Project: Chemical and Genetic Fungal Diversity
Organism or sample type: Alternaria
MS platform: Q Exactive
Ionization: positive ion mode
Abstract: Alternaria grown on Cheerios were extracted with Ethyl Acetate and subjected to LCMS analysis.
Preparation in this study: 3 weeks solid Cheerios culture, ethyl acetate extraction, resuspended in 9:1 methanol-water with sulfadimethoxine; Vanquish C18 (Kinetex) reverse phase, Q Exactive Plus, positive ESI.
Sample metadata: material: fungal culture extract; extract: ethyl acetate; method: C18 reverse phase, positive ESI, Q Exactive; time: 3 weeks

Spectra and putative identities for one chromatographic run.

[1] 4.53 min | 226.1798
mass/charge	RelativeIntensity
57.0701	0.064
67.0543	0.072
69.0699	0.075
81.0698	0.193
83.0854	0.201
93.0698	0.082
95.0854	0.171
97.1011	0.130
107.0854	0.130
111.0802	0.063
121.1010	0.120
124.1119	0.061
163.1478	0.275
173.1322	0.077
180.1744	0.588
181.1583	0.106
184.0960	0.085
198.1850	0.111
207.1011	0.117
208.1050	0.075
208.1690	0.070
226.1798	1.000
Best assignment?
Ion formula C13H24NO2+; adduct and structure open. Estimated probability 1.00.

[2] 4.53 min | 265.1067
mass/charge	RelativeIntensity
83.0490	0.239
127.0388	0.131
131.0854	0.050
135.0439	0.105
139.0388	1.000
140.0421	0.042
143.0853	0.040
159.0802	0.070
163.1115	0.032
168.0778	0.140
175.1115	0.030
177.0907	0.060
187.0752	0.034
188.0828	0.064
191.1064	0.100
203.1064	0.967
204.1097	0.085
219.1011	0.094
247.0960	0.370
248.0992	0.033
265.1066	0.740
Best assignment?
Ion formula C14H17O5+; adduct and structure open. Estimated probability 1.00.

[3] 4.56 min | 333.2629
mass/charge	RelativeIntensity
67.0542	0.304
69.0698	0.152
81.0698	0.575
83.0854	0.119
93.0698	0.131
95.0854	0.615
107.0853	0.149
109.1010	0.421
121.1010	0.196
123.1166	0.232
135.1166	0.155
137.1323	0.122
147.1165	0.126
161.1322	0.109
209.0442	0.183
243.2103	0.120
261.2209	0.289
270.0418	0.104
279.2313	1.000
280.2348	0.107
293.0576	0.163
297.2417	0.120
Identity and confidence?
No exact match. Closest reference: 13,14-dihydro Prostaglandin F1-alpha, CCCCCC(O)CCC1C(O)CC(O)C1CCCCCCC(=O)O ([M+H]+ 359.2792), shifted by -26.0157 (-C2H2). 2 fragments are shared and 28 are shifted. So [M+H]+ of C18H36O5. Likely change: C2H2 fewer. The formula is firmer than the structure.

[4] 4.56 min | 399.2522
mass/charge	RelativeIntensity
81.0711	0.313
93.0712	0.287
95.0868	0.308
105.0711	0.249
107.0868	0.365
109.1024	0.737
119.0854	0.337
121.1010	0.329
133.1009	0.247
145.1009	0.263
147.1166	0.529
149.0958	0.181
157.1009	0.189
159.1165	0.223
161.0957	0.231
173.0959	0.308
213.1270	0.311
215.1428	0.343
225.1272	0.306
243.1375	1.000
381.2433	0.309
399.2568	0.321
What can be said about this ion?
Ion formula C25H35O4+; adduct and structure open. Estimated probability 1.00.

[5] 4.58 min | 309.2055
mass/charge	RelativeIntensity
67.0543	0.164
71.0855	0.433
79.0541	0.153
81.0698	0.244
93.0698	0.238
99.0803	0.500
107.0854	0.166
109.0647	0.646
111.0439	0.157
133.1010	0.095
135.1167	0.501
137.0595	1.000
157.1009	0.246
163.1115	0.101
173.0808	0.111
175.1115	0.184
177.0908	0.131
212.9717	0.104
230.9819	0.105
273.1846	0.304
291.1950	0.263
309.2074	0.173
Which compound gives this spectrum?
Ion formula C18H29O4+; adduct and structure open. Estimated probability 1.00.

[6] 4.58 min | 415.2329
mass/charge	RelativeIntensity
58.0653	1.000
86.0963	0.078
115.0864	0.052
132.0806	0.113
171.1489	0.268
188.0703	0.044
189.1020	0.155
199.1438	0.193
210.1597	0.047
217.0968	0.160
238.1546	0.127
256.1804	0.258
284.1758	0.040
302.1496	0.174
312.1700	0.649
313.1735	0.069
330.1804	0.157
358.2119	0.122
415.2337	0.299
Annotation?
Putatively Tentoxin (C22H30N4O4, [M+H]+): CC(C)CC1NC(=O)C(C)N(C)C(=O)CNC(=O)C(=Cc2ccccc2)N(C)C1=O Stereochemistry is not determined.

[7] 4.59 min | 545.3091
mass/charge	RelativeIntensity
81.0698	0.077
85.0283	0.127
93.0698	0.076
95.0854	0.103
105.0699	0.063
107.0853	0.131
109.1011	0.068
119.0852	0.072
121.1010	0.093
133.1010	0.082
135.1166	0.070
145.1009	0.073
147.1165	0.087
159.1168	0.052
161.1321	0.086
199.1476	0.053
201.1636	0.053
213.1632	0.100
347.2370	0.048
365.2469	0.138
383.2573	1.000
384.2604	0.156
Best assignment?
Ion formula C31H45O8+; adduct and structure open. Estimated probability 0.98.

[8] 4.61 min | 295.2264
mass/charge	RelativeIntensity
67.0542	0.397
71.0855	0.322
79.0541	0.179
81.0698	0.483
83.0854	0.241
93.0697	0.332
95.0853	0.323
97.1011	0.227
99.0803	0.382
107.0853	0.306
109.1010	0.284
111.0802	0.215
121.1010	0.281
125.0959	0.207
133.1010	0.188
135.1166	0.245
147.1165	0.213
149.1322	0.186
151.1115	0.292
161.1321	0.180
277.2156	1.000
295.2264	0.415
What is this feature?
Ion formula C18H31O3+; adduct and structure open. Estimated probability 1.00.

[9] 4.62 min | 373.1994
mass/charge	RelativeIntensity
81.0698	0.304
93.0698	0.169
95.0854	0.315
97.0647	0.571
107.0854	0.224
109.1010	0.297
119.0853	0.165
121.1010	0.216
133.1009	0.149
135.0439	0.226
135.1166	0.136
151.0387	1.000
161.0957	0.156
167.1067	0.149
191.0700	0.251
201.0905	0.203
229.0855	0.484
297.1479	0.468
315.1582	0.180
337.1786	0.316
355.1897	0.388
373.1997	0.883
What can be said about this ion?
Ion formula C22H29O5+; adduct and structure open. Estimated probability 1.00.

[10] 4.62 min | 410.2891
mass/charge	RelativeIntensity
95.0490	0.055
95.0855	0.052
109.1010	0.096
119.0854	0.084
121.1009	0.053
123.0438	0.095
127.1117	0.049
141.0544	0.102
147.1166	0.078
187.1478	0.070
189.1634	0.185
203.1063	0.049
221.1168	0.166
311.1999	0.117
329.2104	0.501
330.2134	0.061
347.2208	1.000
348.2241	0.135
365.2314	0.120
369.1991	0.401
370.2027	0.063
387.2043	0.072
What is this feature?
C23H40NO5+; most likely C23H36O5 as [M+NH4]+. No structure assigned. Estimated probability 0.94.

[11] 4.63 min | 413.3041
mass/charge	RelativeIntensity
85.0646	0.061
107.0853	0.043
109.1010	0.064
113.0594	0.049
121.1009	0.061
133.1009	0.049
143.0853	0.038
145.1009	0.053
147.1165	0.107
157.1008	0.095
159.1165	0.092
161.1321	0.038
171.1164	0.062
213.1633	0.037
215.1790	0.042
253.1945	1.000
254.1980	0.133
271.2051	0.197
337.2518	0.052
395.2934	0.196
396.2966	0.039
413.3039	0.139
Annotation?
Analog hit: diosgenin | CC1CCC2(OC1)OC1CC3C4CC=C5CC(O)CCC5(C)C4CCC3(C)C1C2C | [M+H-H2O]+ | delta +15.9949 | +O. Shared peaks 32, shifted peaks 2. That gives C27H41O3+. Probably an extra oxygen (hydroxylated or oxidized form); the site is not known. The scaffold is a hypothesis.

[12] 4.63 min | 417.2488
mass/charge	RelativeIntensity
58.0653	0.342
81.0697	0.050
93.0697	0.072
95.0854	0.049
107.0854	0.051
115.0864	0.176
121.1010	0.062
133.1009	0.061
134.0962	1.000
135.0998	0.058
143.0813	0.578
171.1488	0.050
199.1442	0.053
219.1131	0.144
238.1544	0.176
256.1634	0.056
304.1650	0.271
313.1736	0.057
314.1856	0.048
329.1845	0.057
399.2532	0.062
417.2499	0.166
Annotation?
C22H33N4O4+; most likely C22H32N4O4 as [M+H]+. No structure assigned. Class: Carboxylic acids and derivatives. Estimated probability 0.99.

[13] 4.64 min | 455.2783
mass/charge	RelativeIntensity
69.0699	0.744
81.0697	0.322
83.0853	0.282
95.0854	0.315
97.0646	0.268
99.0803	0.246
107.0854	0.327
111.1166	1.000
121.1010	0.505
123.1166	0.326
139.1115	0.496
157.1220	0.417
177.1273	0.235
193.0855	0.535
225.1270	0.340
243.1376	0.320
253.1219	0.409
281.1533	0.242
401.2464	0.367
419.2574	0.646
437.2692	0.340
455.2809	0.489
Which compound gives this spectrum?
Ion formula C28H39O5+; adduct and structure open. Estimated probability 0.99.

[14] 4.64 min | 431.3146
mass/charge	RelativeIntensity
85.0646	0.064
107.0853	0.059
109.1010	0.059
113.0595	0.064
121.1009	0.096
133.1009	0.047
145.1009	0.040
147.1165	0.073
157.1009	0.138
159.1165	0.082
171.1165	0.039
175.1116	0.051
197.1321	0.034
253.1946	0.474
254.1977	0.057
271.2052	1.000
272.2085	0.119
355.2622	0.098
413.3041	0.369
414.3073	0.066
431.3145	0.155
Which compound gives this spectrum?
Ion formula C27H43O4+; adduct and structure open. Estimated probability 1.00.

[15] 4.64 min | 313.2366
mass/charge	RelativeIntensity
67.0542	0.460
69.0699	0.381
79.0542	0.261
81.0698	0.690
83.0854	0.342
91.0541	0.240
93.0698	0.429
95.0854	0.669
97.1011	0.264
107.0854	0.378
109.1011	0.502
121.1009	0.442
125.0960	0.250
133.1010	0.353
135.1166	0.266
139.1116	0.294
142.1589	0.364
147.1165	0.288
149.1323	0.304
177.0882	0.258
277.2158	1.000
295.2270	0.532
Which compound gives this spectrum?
Ion formula C18H33O4+; adduct and structure open. Estimated probability 1.00.

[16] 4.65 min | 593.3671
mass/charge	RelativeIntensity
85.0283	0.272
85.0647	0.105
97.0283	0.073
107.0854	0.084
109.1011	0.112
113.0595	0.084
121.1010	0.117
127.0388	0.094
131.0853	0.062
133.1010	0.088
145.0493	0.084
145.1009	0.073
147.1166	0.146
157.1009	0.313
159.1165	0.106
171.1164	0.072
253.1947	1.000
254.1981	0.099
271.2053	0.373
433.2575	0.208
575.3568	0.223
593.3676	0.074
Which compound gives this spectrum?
Ion formula C33H53O9+; adduct and structure open. Estimated probability 1.00.

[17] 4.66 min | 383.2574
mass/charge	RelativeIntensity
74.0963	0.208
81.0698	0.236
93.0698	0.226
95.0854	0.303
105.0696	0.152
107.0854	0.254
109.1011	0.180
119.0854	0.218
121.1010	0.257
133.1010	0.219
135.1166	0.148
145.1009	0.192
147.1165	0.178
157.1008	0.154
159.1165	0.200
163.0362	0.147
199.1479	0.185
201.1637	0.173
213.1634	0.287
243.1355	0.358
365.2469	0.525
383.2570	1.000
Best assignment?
Ion formula C25H35O3+; adduct and structure open. Estimated probability 1.00.

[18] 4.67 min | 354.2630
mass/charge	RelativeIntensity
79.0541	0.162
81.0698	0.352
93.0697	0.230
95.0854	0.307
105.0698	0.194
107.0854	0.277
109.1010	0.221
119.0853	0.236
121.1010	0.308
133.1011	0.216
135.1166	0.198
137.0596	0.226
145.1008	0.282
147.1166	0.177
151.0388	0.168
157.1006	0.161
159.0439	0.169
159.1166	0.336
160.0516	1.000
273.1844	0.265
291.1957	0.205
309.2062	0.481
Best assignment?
C20H36NO4+; most likely C20H32O4 as [M+NH4]+. No structure assigned. Estimated probability 0.97.

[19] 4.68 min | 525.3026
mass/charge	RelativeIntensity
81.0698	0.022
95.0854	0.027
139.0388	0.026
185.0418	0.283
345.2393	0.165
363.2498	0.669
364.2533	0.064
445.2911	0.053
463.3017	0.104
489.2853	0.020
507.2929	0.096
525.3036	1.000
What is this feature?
C26H46NaO9+; most likely C26H46O9 as [M+Na]+. No structure assigned. Estimated probability 0.98.

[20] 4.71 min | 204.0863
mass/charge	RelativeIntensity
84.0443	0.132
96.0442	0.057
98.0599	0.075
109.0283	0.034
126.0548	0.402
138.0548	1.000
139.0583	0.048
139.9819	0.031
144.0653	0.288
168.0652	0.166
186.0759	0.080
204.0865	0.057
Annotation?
Ion formula C8H14NO5+; adduct and structure open. Class: Organooxygen compounds. Estimated probability 1.00.

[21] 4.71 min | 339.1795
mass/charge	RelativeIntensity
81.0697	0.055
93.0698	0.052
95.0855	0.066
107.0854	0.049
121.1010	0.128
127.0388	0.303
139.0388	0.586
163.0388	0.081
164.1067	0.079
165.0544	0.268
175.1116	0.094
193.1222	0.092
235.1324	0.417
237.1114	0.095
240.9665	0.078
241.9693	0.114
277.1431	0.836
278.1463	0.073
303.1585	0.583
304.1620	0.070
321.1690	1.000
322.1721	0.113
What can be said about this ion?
C18H27O6+; most likely C18H26O6 as [M+H]+. No structure assigned. Estimated probability 0.82.

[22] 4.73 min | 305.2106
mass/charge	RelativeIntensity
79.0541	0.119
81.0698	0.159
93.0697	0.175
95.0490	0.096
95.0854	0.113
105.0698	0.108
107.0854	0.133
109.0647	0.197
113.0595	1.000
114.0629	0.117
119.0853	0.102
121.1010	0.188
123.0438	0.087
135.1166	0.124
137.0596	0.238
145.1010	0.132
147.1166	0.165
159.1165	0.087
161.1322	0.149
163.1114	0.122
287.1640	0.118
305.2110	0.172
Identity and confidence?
Ion formula C19H29O3+; adduct and structure open. Estimated probability 1.00.

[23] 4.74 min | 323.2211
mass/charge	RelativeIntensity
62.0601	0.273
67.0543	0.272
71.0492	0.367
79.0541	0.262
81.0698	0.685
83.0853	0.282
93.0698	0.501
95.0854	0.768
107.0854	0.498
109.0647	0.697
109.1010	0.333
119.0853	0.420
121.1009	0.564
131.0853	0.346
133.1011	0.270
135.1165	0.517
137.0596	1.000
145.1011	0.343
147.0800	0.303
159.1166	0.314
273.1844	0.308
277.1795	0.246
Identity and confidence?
Ion formula C19H31O4+; adduct and structure open. Estimated probability 1.00.

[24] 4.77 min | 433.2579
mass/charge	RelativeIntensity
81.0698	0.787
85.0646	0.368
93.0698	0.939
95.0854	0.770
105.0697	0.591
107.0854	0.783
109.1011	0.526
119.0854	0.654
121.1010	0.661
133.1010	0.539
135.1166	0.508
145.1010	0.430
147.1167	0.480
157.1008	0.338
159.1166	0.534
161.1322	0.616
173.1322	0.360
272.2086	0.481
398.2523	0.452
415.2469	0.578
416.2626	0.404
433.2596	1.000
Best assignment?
Ion formula C25H37O6+; adduct and structure open. Estimated probability 1.00.

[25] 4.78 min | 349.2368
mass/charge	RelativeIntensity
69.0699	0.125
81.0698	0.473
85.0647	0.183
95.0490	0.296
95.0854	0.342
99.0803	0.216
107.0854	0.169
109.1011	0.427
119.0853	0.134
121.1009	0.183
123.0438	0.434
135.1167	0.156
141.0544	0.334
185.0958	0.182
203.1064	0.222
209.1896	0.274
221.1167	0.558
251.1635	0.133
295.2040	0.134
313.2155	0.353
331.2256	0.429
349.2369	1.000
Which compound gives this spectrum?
C21H33O4+; most likely C21H32O4 as [M+H]+. No structure assigned. Estimated probability 0.81.
